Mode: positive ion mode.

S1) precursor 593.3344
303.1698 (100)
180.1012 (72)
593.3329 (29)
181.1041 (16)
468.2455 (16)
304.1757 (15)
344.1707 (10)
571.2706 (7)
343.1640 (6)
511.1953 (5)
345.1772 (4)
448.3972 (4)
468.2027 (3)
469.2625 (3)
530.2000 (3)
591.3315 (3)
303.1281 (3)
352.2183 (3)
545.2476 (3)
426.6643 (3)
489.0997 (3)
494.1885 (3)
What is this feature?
Likely formula C33H44N4O6 ([M+H]+, ion C33H45N4O6+). Likely class: Tetrapyrroles and derivatives. Retention time: 5.8 min.
Peak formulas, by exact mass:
593.3329 C33H45N4O6+ (precursor)
468.2455 C26H34N3O5+
343.1640 C19H23N2O4+
303.1698 C17H23N2O3+
180.1012 C10H14NO2+
Candidates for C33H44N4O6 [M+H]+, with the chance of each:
Urobilinogen, CCC1=C(C)C(Cc2[nH]c(Cc3[nH]c(CC4NC(=O)C(C)=C4CC)c(C)c3CCC(=O)O)c(CCC(=O)O)c2C)NC1=O: 47%
CCC1=C(C)C(Cc2[nH]c(Cc3[nH]c(CC4NC(=O)C(CC)=C4C)c(C)c3CCC(=O)O)c(CCC(=O)O)c2C)NC1=O: 14%
not listed: 39%

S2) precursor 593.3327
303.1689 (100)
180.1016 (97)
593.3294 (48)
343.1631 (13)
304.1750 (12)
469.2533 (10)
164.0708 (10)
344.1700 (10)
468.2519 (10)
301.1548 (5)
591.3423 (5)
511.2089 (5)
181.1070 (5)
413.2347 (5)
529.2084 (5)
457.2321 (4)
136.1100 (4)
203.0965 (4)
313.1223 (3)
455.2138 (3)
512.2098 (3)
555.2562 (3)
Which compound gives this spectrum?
Likely formula C33H44N4O6 ([M+H]+, ion C33H45N4O6+). Likely class: Tetrapyrroles and derivatives. Retention time: 5.8 min.
Peak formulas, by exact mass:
593.3294 C33H45N4O6+ (precursor)
469.2533 C26H35N3O5+•
457.2321 C25H33N2O6+
303.1689 C17H23N2O3+
301.1548 C17H21N2O3+
180.1016 C10H14NO2+
164.0708 C9H10NO2+
Candidates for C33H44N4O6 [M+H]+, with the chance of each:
Urobilinogen, CCC1=C(C)C(Cc2[nH]c(Cc3[nH]c(CC4NC(=O)C(C)=C4CC)c(C)c3CCC(=O)O)c(CCC(=O)O)c2C)NC1=O: 47%
CCC1=C(C)C(Cc2[nH]c(Cc3[nH]c(CC4NC(=O)C(CC)=C4C)c(C)c3CCC(=O)O)c(CCC(=O)O)c2C)NC1=O: 14%
not listed: 39%

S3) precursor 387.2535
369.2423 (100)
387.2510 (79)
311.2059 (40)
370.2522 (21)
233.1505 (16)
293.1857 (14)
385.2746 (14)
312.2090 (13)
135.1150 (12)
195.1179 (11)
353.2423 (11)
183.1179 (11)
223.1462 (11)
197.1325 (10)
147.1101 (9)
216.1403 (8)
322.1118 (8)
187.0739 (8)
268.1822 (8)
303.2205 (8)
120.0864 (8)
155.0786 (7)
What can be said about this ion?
Ion formula C24H35O4+; adduct and structure open. Retention time: 5.9 min.
Peak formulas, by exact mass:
387.2510 C24H35O4+ (precursor)
370.2522 C24H34O3+•
369.2423 C24H33O3+ (H2O lost)
197.1325 C15H17+
195.1179 C15H15+
187.0739 C12H11O2+
183.1179 C14H15+

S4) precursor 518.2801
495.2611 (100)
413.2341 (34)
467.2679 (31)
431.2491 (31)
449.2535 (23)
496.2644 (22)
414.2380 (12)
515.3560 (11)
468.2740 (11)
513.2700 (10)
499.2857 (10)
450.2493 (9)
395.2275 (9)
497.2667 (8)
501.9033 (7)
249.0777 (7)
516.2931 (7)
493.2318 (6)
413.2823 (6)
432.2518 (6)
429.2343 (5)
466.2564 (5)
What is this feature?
Unknown. Retention time: 6.3 min.

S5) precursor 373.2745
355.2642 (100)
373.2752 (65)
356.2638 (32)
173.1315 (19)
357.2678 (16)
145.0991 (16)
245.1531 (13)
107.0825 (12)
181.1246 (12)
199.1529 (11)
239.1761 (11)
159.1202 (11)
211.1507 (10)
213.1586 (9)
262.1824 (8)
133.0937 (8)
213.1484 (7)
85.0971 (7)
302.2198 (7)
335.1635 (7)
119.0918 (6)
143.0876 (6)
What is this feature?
Ion formula C24H37O3+; adduct and structure open. Likely class: Steroids and steroid derivatives. Retention time: 6.5 min.
Peak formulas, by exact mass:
373.2752 C24H37O3+ (precursor)
355.2642 C24H35O2+ (H2O lost)
245.1531 C16H21O2+
213.1484 C12H21O3+
173.1315 C13H17+

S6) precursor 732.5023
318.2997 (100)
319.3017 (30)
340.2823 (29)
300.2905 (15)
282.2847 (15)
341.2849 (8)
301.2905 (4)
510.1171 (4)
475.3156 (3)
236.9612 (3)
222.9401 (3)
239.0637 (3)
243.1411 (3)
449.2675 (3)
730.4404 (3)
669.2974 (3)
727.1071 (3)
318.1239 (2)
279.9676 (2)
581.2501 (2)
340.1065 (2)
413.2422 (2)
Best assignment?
Unassigned. Retention time: 6.7 min.

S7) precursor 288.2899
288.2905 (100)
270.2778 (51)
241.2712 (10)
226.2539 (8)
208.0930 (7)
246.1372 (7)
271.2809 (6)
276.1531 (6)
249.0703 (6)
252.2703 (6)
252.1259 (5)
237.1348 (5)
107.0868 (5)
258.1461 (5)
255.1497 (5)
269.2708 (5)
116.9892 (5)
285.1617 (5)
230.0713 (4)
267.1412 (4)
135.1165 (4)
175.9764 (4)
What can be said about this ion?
Ion formula C17H38NO2+; adduct and structure open. Retention time: 6.8 min.
Peak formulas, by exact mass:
288.2905 C17H38NO2+ (precursor)
270.2778 C17H36NO+ (H2O lost)
226.2539 C15H32N+ (C2H6O2 lost)
135.1165 C10H15+

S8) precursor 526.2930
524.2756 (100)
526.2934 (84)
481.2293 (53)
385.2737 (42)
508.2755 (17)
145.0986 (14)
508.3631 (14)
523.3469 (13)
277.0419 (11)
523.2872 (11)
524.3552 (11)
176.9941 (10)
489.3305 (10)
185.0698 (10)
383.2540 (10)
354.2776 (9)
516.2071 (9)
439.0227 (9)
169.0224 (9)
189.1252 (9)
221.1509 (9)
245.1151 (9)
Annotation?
[M+H]+ of LPE 22:6, C27H44NO7P (rule-based lipid annotation). Retention time: 7.3 min.
Peak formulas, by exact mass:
526.2934 C27H45NO7P+ (precursor)
385.2737 C25H37O3+
383.2540 C18H40O6P+
245.1151 C8H22O6P+
176.9941 C5H6O5P+

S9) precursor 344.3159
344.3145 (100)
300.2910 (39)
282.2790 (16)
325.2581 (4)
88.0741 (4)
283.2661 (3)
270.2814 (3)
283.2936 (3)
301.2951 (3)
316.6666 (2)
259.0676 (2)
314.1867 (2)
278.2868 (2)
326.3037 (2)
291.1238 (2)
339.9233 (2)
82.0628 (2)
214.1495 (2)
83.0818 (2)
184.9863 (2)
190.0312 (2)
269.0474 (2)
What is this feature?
Ion formula C20H42NO3+; adduct and structure open. Retention time: 7.3 min.
Peak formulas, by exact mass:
344.3145 C20H42NO3+ (precursor)
326.3037 C20H40NO2+ (H2O lost)
300.2910 C18H38NO2+ (C2H4O lost)
282.2790 C18H36NO+ (C2H6O2 lost)

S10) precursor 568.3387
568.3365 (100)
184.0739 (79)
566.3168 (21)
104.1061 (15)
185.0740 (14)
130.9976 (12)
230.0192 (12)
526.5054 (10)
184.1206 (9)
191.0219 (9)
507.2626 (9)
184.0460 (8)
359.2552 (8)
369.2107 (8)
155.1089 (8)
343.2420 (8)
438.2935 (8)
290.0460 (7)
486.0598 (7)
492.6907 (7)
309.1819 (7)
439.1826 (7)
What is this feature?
LPC 22:6, C30H50NO7P, [M+H]+; lysophosphatidylcholine by its class-specific fragments. Retention time: 7.3 min.
Peak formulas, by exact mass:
568.3365 C30H51NO7P+ (precursor)
359.2552 C23H35O3+
309.1819 C14H30O5P+
191.0219 C9H5NO4+•
184.0739 C5H15NO4P+
104.1061 C5H14NO+

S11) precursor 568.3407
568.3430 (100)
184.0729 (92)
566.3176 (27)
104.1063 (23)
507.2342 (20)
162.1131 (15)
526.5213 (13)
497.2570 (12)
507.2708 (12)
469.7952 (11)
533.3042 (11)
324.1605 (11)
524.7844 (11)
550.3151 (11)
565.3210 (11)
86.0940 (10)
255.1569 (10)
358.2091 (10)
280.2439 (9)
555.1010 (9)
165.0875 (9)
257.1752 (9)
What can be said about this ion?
lysophosphatidylcholine; LPC 22:6; C30H50NO7P; [M+H]+. Retention time: 7.4 min.
Peak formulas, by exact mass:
568.3430 C30H51NO7P+ (precursor)
533.3042 C30H46O6P+ (H2O + NH3 lost)
507.2708 C27H42NO6P+•
257.1752 C14H25O4+
184.0729 C5H15NO4P+
162.1131 C7H16NO3+
104.1063 C5H14NO+

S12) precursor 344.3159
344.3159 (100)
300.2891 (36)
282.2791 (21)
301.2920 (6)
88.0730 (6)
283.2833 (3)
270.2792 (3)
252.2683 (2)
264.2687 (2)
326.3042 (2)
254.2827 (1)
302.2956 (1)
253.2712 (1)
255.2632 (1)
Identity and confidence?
Likely formula C20H41NO3 ([M+H]+, ion C20H42NO3+). Retention time: 7.4 min.
Peak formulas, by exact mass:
344.3159 C20H42NO3+ (precursor)
326.3042 C20H40NO2+ (H2O lost)
300.2891 C18H38NO2+ (C2H4O lost)
282.2791 C18H36NO+ (C2H6O2 lost)
270.2792 C17H36NO+ (C3H6O2 lost)
264.2687 C18H34N+ (C2H8O3 lost)
252.2683 C17H34N+ (C3H8O3 lost)
Candidates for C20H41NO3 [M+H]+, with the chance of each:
4-(hydroxymethyl)-2-methyl-6-tetradecyl-1,3-oxazinan-5-ol, CCCCCCCCCCCCCCC1OC(C)NC(CO)C1O: 10%
not listed: 90%

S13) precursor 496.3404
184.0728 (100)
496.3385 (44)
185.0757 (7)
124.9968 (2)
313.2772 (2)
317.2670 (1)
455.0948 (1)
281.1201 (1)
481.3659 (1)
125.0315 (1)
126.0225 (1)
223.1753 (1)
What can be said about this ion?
Ion formula C24H51NO7P+; adduct and structure open. Likely class: Glycerophospholipids. Retention time: 7.4 min.
Peak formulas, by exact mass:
496.3385 C24H51NO7P+ (precursor)
184.0728 C5H15NO4P+

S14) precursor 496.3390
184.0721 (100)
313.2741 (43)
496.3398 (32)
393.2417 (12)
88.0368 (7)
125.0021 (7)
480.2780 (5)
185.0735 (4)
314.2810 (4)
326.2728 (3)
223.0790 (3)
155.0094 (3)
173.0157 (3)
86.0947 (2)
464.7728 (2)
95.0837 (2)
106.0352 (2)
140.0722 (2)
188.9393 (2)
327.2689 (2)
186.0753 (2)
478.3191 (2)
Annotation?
Ion formula C24H51NO7P+; adduct and structure open. Likely class: Glycerophospholipids. Retention time: 7.5 min.
Peak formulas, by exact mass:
496.3398 C24H51NO7P+ (precursor)
313.2741 C19H37O3+
184.0721 C5H15NO4P+

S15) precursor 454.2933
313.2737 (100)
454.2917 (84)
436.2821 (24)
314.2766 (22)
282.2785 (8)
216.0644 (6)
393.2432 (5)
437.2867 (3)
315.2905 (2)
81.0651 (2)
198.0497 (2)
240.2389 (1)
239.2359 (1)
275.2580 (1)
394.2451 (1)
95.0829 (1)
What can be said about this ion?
lysophosphatidylethanolamine; LPE 16:0; C21H44NO7P; [M+H]+. Retention time: 7.5 min.
Peak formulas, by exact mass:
454.2917 C21H45NO7P+ (precursor)
436.2821 C21H43NO6P+ (H2O lost)
313.2737 C19H37O3+
282.2785 C18H36NO+

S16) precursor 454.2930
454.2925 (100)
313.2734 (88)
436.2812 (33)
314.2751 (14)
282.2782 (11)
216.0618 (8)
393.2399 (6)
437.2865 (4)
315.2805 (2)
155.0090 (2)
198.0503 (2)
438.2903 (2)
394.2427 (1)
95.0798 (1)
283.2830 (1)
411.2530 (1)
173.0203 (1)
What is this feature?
LPE 16:0, C21H44NO7P, [M+H]+; lysophosphatidylethanolamine by its class-specific fragments. The spectrum gives chain length, not branching or attachment site. Retention time: 7.6 min.
Peak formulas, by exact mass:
454.2925 C21H45NO7P+ (precursor)
436.2812 C21H43NO6P+ (H2O lost)
393.2399 C19H38O6P+ (C2H7NO lost)
313.2734 C19H37O3+
282.2782 C18H36NO+
216.0618 C5H15NO6P+

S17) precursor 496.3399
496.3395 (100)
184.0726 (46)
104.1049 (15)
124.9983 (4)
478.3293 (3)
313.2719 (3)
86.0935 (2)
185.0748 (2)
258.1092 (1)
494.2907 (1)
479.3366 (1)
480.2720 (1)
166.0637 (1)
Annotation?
[M+H]+ of LPC 16:0, C24H50NO7P; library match, given at the level the spectrum supports. Compound class: lysophosphatidylcholine. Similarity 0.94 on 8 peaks. Retention time: 7.6 min.
Peak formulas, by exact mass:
496.3395 C24H51NO7P+ (precursor)
478.3293 C24H49NO6P+ (H2O lost)
313.2719 C19H37O3+
258.1092 C8H21NO6P+
184.0726 C5H15NO4P+
166.0637 C5H13NO3P+

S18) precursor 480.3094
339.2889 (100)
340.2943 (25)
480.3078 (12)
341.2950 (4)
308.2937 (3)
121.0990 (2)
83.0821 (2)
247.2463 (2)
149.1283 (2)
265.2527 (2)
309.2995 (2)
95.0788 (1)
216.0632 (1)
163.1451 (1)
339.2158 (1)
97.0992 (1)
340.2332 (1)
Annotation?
Level 3: LPE 18:1 | C23H46NO7P | [M+H]+. Retention time: 7.6 min.
Peak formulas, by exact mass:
480.3078 C23H47NO7P+ (precursor)
339.2889 C21H39O3+

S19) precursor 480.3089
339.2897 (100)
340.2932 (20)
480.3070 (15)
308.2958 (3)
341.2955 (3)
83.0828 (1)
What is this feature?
[M+H]+ of LPE 18:1, C23H46NO7P (rule-based lipid annotation). Retention time: 7.6 min.
Peak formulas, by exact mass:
480.3070 C23H47NO7P+ (precursor)
339.2897 C21H39O3+

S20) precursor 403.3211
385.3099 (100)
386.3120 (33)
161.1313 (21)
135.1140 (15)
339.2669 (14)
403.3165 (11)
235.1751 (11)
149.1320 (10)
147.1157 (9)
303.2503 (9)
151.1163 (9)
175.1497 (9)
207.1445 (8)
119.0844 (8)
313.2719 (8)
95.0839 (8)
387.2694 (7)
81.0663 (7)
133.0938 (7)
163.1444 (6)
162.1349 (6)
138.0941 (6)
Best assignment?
Ion formula C26H43O3+; adduct and structure open. Retention time: 7.7 min.
Peak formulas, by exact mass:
403.3165 C26H43O3+ (precursor)
385.3099 C26H41O2+ (H2O lost)
339.2669 C24H35O+ (C2H8O2 lost)
313.2719 C19H37O3+ (C7H6 lost)
161.1313 C12H17+
149.1320 C11H17+
147.1157 C11H15+
119.0844 C9H11+

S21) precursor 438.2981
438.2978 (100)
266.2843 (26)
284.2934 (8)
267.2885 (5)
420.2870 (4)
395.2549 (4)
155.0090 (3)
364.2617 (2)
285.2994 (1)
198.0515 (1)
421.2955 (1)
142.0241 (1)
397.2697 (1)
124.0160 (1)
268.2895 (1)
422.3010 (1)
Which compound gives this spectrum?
Level 3: C21H44NO6P | [M+H]+ | LPE O-16:1 or isomer. Belongs to ether lysophosphatidylethanolamine. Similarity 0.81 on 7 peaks. Retention time: 7.8 min.
Peak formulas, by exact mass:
438.2978 C21H45NO6P+ (precursor)
420.2870 C21H43NO5P+ (H2O lost)
364.2617 C18H39NO4P+ (C3H6O2 lost)
284.2934 C18H38NO+
266.2843 C18H36N+
198.0515 C5H13NO5P+
124.0160 C2H7NO3P+

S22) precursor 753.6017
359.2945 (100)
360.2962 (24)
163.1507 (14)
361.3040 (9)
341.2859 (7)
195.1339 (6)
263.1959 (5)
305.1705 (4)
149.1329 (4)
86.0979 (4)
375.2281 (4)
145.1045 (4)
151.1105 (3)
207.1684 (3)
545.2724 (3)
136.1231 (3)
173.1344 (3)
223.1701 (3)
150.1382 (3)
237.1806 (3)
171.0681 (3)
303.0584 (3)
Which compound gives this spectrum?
Ion formula C48H81O6+; adduct and structure open. Retention time: 8.2 min.
Peak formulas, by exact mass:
359.2945 C24H39O2+
341.2859 C24H37O+
149.1329 C11H17+

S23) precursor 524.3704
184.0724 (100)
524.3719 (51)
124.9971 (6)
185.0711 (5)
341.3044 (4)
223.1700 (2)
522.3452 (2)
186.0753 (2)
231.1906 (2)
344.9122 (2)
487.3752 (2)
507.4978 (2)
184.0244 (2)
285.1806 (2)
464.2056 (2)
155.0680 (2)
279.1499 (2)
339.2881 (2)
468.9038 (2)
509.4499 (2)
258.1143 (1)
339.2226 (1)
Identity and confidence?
Ion formula C26H55NO7P+; adduct and structure open. Likely class: Glycerophospholipids. Retention time: 8.3 min.
Peak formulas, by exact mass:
524.3719 C26H55NO7P+ (precursor)
341.3044 C21H41O3+
184.0724 C5H15NO4P+

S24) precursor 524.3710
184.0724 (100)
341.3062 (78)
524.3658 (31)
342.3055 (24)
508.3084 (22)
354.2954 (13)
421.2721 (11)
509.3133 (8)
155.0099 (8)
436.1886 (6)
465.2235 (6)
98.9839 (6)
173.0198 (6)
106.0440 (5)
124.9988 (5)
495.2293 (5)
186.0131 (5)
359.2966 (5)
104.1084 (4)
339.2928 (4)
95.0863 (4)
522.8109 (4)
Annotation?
Ion formula C26H55NO7P+; adduct and structure open. Likely class: Glycerophospholipids. Retention time: 8.4 min.
Peak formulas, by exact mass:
524.3658 C26H55NO7P+ (precursor)
421.2721 C21H42O6P+
359.2966 C24H39O2+
341.3062 C21H41O3+
184.0724 C5H15NO4P+
173.0198 C3H10O6P+
155.0099 C3H8O5P+
124.9988 C2H6O4P+
98.9839 H4O4P+

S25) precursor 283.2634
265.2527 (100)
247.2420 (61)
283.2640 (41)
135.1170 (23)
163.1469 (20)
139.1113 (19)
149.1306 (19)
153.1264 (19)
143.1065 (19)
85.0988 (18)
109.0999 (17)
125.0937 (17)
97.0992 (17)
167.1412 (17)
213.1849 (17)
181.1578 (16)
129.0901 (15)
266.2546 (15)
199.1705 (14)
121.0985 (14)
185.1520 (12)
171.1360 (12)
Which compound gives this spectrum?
Ion formula C18H35O2+; adduct and structure open. Retention time: 8.5 min.
Peak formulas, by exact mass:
283.2640 C18H35O2+ (precursor)
265.2527 C18H33O+ (H2O lost)
247.2420 C18H31+ (2 H2O lost)
213.1849 C13H25O2+ (C5H10 lost)
181.1578 C12H21O+
153.1264 C10H17O+
143.1065 C8H15O2+
139.1113 C9H15O+
135.1170 C10H15+
129.0901 C7H13O2+

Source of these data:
Sample origin: Mus musculus
MS platform: maXis
Study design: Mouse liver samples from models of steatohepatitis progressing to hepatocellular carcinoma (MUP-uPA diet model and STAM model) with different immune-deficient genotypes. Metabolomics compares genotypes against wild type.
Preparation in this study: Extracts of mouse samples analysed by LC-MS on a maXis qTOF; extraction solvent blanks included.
Run details: model: MUP-uPA; genotype: Iga knockout
Project: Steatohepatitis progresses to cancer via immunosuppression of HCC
